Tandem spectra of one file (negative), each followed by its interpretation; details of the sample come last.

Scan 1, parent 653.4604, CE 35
97.0651 110 "C6H9O-", 125.0964 999 "C8H13O-", 140.0205 43, 148.1479 37, 171.1017 424 "C9H15O3-", 187.0965 355 "C9H15O4-", 219.0632 34, 243.1221 150 "C12H19O5-", 255.2316 681 "C16H31O2-", 261.1334 149 "C12H21O6-", 281.2473 100 "C18H33O2-", 415.2318 314 "C21H35O8-", 457.2215 34, 499.3619 595 "C28H51O7-", 653.4610 666 "C37H65O9- precursor"
The ion is C37H65O9-. Class: Glycerolipids. Estimated probability 1.00. Eluted at 172 s.

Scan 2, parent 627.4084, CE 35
225.1119 183 "C12H17O4-", 267.0166 50, 278.2618 52, 281.2470 999 "C18H33O2-", 540.7044 55, 563.3934 127 "C33H55O7- loss of CH2O2 + H2O"
Ion C34H59O10-, likely [M+HCOO]- of C33H58O8; structure open. Estimated probability 0.95. Eluted at 173 s.

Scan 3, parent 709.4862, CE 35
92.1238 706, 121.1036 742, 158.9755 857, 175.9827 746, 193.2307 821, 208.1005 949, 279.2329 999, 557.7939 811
Unknown. Eluted at 184 s.

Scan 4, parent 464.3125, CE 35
78.9584 137 "O3P-", 113.1455 7, 122.0004 10 "C2H5NO3P-", 140.0108 112 "C2H7NO4P-", 152.9953 18 "C3H6O5P-", 165.7968 8, 183.2232 7, 196.0368 187 "C5H11NO5P-", 267.2677 172 "C18H35O-", 403.2599 42 "C21H40O5P- loss of C2H7NO", 464.3123 999 "C23H47NO6P- precursor"
The ion is C23H47NO6P-. Class: Glycerophospholipids. Estimated probability 1.00. Eluted at 185 s.

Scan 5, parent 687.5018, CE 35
255.2313 999 "C16H31O2-", 283.2624 181 "C18H35O2-", 311.2208 90 "C18H31O4-", 329.2314 193 "C18H33O5-", 567.4606 50 "C34H63O6-"
The ion is C38H71O10-. Estimated probability 0.99. Eluted at 202 s.

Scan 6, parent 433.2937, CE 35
92.0261 11, 119.0129 6, 163.0026 55, 217.1584 13 "C15H21O-", 261.1479 62 "C16H21O3-", 263.1639 29 "C16H23O3-", 307.1536 18 "C17H23O5-", 387.1832 7, 433.2935 999 "C26H41O5- precursor"
Ion C26H41O5-, likely [M-H]- of C26H42O5; structure open. Class: Benzene and substituted derivatives. Estimated probability 0.93. Eluted at 203 s.
Candidates for C26H42O5 [M-H]-, with the chance of each: 0.19 bis(7-methyloctyl) 4-hydroxybenzene-1,2-dicarboxylate, CC(C)CCCCCCOC(=O)c1ccc(O)cc1C(=O)OCCCCCCC(C)C | 0.03 CCCCCCCCCOC(=O)c1ccc(O)cc1C(=O)OCCCCCCCCC (in silico) | 0.78 something else

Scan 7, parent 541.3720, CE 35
100.9329 211, 113.0601 216 "C6H9O2-", 114.8900 163, 115.0395 456 "C5H7O3-", 158.9749 250, 163.9853 159, 183.8628 160, 199.0789 162, 241.0737 175, 337.3084 320 "C22H41O2-", 365.2812 184, 381.3358 999 "C24H45O3-", 407.3151 392 "C25H43O4-", 423.3468 437 "C26H47O4-", 435.3454 534 "C27H47O4-", 443.1870 161, 443.2431 174, 495.3683 328 "C29H51O6- loss of CH2O2"
The ion is C30H53O8-. Estimated probability 0.95. Eluted at 214 s.

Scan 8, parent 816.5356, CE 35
112.9916 101, 121.9640 94 "CHNO4P-", 172.8833 110, 193.0590 140, 255.2315 394 "C16H31O2-", 276.3452 126, 293.2100 680 "C18H29O3-", 298.8485 145, 324.0219 150, 401.4010 174, 607.7092 145, 756.5145 999 "C41H75NO9P- loss of C2H4O2", 770.5302 176 "C42H77NO9P- loss of CH2O2"
The ion is C43H79NO11P-. Class: Glycerophospholipids. Estimated probability 0.99. Eluted at 239 s.

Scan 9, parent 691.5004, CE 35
98.1364 41, 133.0078 51, 143.0933 48, 160.8159 49, 168.0419 202 "C4H11NO4P-", 177.1028 48, 272.7530 46, 322.1909 49, 387.7530 56, 461.3322 54, 526.4078 53, 587.1479 52, 618.5989 46, 627.5166 238, 631.4788 999 "C34H68N2O6P- loss of C2H4O2", 645.5283 316
sphingomyelin; SM 30:1;O2; C35H71N2O6P; [M+HCOO]-. Eluted at 250 s.

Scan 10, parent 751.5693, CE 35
97.0650 42 "C6H9O-", 125.0962 402 "C8H13O-", 166.0596 19, 187.0963 185 "C9H15O4-", 243.1224 74 "C12H19O5-", 255.2312 294 "C16H31O2-", 261.1328 83 "C12H21O6-", 269.2103 191 "C16H29O3-", 289.9691 34, 303.0290 27, 499.3618 218 "C28H51O7-", 513.3416 151 "C28H49O8-", 568.7836 26, 570.0955 29, 705.4962 34, 728.8405 30, 751.5691 999 "C44H79O9- precursor"
Ion C44H79O9-, likely [M-H]- of C44H80O9; structure open. Estimated probability 0.93. Eluted at 253 s.

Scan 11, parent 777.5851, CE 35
125.0962 418 "C8H13O-", 187.0961 191 "C9H15O4-", 243.1221 75 "C12H19O5-", 251.1990 27 "C16H27O2-", 253.2154 48 "C16H29O2-", 255.2312 93 "C16H31O2-", 261.1325 107 "C12H21O6-", 269.2101 142 "C16H29O3-", 281.2467 225 "C18H33O2-", 295.2255 70 "C18H31O3-", 297.2417 55 "C18H33O3-", 497.3469 35 "C28H49O7-", 499.3611 99 "C28H51O7-", 513.3390 74 "C28H49O8-", 525.3767 160 "C30H53O7-", 539.3557 54 "C30H51O8-", 541.3729 25 "C30H53O8-", 777.5845 999 "C46H81O9- precursor"
The ion is C46H81O9-. Estimated probability 0.96. Eluted at 258 s.

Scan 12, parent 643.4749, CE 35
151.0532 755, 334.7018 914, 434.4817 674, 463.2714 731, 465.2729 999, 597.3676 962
Unknown. Eluted at 299 s.

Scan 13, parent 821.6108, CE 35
125.0963 850 "C8H13O-", 187.0964 295 "C9H15O4-", 243.1226 132 "C12H19O5-", 245.8184 97, 261.1322 307 "C12H21O6-", 268.7671 96, 281.2469 415 "C18H33O2-", 295.2260 999 "C18H31O3-", 374.8450 86, 525.3771 417 "C30H53O7-", 539.3551 275 "C30H51O8-", 571.5516 82, 655.3471 87, 683.3440 100, 724.3116 101, 742.5730 83, 803.6038 182 "C48H83O9- loss of H2O", 821.6077 123 "C48H85O10- precursor"
The ion is C48H85O10-. Estimated probability 0.91. Eluted at 300 s.

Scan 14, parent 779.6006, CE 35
97.0651 34 "C6H9O-", 123.0808 22 "C8H11O-", 125.0963 416 "C8H13O-", 187.0963 173 "C9H15O4-", 243.1221 65 "C12H19O5-", 255.2313 263 "C16H31O2-", 261.1324 104 "C12H21O6-", 279.2313 34 "C18H31O2-", 297.2415 284 "C18H33O3-", 499.3614 200 "C28H51O7-", 499.4003 16, 541.3719 130 "C30H53O8-", 779.6002 999 "C46H83O9- precursor"
Ion C46H83O9-, likely [M-H]- of C46H84O9; structure open. Estimated probability 0.98. Eluted at 308 s.

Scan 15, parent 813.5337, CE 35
97.9731 135, 112.9849 999 "C2H2NaO4-", 126.8954 129, 173.7899 156, 263.0834 216, 324.2561 169, 348.8029 205, 352.8902 214, 358.3194 183, 430.3903 198 "C25H52NO4-", 454.1901 249, 479.4285 227, 678.0430 217, 685.5247 599
The ion is C41H79N2NaO10P-. This ion alone may not settle the call. Estimated probability 0.97. Eluted at 329 s.

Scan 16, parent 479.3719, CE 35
80.0263 40, 108.0211 385, 137.0965 62 "C9H13O-", 165.0912 999 "C10H13O2-", 209.0814 37, 435.3819 325 "C28H51O3- loss of CO2", 479.3716 671 "C29H51O5- precursor"
Ion C29H51O5-, likely [M-H]- of C29H52O5; structure open. Estimated probability 0.99. Eluted at 330 s.

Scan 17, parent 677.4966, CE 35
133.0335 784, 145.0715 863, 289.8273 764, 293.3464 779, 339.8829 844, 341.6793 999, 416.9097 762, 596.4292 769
No annotation. Eluted at 357 s.

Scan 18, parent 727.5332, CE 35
97.0657 82 "C6H9O-", 112.9858 96, 113.0096 32, 125.0972 882 "C8H13O-", 135.8208 32, 187.0977 181 "C9H15O4-", 199.1705 314 "C12H23O2-", 227.2015 56 "C14H27O2-", 243.1237 39, 255.2330 315 "C16H31O2-", 261.1347 102 "C12H21O6-", 271.1266 35, 325.8414 38, 379.0453 35, 443.3024 302 "C24H43O7-", 499.3655 262 "C28H51O7-", 638.7238 33, 681.5336 999 "C40H73O8- loss of CH2O2"
The ion is C41H75O10-. Class: Glycerolipids. This ion alone may not settle the call. Estimated probability 0.94. Eluted at 382 s.

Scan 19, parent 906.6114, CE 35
101.0235 32, 536.5021 56 "C34H66NO3-", 698.5539 40, 860.6058 999 "C46H86NO13- loss of CH2O2"
The ion is C47H88NO15-. Class: Sphingolipids. Estimated probability 0.99. Eluted at 382 s.

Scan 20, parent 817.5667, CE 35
112.9848 497 "C2H2NaO4-", 151.1118 87 "C10H15O-", 161.0961 134 "C11H13O-", 179.1065 386 "C11H15O2-", 197.1170 750, 207.1013 74, 225.1116 221, 237.2209 147, 241.1067 150, 243.1221 88, 253.2159 112, 255.2314 929 "C16H31O2-", 281.2468 999, 315.1427 81, 553.3719 392, 579.3875 258, 581.4022 98, 689.5573 270
The ion is C41H83N2NaO10P-. This ion alone may not settle the call. Estimated probability 0.96. Eluted at 410 s.

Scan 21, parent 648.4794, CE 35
84.0908 44, 112.9849 999 "C2H2NaO4-", 128.8910 35, 135.0306 35, 152.0296 37, 227.2604 35, 300.0274 38, 453.9897 38, 462.7576 38, 480.2963 119 "C24H43NNaO7-", 612.3895 64
The ion is C36H67NNaO7-. This ion alone may not settle the call. Estimated probability 0.97. Eluted at 411 s.

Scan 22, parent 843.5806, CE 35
112.9848 999 "C2H2NaO4-", 168.0418 81, 281.2475 45, 715.5726 558, 775.5298 37
The ion is C43H85N2NaO10P-. This ion alone may not settle the call. Estimated probability 0.95. Eluted at 447 s.

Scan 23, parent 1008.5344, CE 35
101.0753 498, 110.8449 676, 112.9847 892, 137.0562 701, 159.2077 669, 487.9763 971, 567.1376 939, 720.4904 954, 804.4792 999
Unassigned. Eluted at 453 s.

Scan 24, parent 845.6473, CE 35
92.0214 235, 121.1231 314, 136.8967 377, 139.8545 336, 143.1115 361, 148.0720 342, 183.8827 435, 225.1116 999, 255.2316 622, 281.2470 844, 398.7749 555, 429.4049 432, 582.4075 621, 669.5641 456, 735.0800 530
No annotation. Eluted at 454 s.

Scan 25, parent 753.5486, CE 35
100.9329 55, 113.0236 146 "C5H5O3-", 114.0270 47, 125.0963 386 "C8H13O-", 158.9744 60, 187.0962 241 "C9H15O4-", 227.2000 232 "C14H27O2-", 243.1227 89 "C12H19O5-", 255.2311 419 "C16H31O2-", 261.1328 119 "C12H21O6-", 471.3314 161 "C26H47O7-", 499.3619 354 "C28H51O7-", 528.0718 49, 577.3566 121, 579.0118 48, 619.4047 104, 709.4527 95, 709.5576 999 "C42H77O8- loss of CO2"
The ion is C43H77O10-. Class: Glycerolipids. Estimated probability 0.95. Eluted at 457 s.

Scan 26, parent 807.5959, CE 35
125.0964 504 "C8H13O-", 187.0964 248 "C9H15O4-", 243.1223 125 "C12H19O5-", 253.2157 292 "C16H29O2-", 255.2314 67 "C16H31O2-", 261.1327 136 "C12H21O6-", 279.2313 58 "C18H31O2-", 281.2468 401 "C18H33O2-", 497.3456 261 "C28H49O7-", 499.3614 43 "C28H51O7-", 523.3607 39, 525.3768 327 "C30H53O7-", 629.5193 35, 761.5891 999 "C46H81O8- loss of CH2O2"
The ion is C47H83O10-. Class: Glycerolipids. This ion alone may not settle the call. Estimated probability 0.95. Eluted at 459 s.

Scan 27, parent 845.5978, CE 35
99.0079 239, 100.9326 71, 112.9848 681 "C2H2NaO4-", 125.0962 119 "C8H13O-", 155.8123 67, 163.1118 73 "C11H15O-", 175.9714 91 "C2H4NNaO5P-", 181.1216 109, 207.1010 241, 225.1115 924, 243.1220 386, 281.2466 999, 299.1484 108, 317.1586 229, 581.4030 947, 717.5865 463, 719.3745 103, 787.3277 92
The ion is C43H87N2NaO10P-. This ion alone may not settle the call. Estimated probability 0.95. Eluted at 465 s.

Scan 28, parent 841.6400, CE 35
168.0417 133 "C4H11NO4P-", 781.6185 999 "C45H86N2O6P- loss of C2H4O2", 795.5591 37
The ion is C47H90N2O8P-. Estimated probability 0.99. Eluted at 477 s.

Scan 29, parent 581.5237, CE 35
135.0646 45 "C5H11O4-", 297.2896 379 "C18H37N2O-", 341.0714 46, 475.7972 49, 518.3688 47, 535.5184 999 "C34H67N2O2- loss of CH2O2", 581.5232 126 "C35H69N2O4- precursor"
Best ion formula, uncertain: C35H69N2O4-. Estimated probability 0.69. Eluted at 484 s.

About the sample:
Source: Homo sapiens
Instrument: Obitrap ID-X Tribrid
Study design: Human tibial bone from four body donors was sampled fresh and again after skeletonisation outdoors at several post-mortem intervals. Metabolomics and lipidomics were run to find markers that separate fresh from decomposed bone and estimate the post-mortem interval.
Clinical group: deceased body donor
Material: tibial bone
Method: HILIC, negative ESI, metabolomics
Decomposition stage: Fresh
Time: 2-10 days (fresh, pre-placement)
Title: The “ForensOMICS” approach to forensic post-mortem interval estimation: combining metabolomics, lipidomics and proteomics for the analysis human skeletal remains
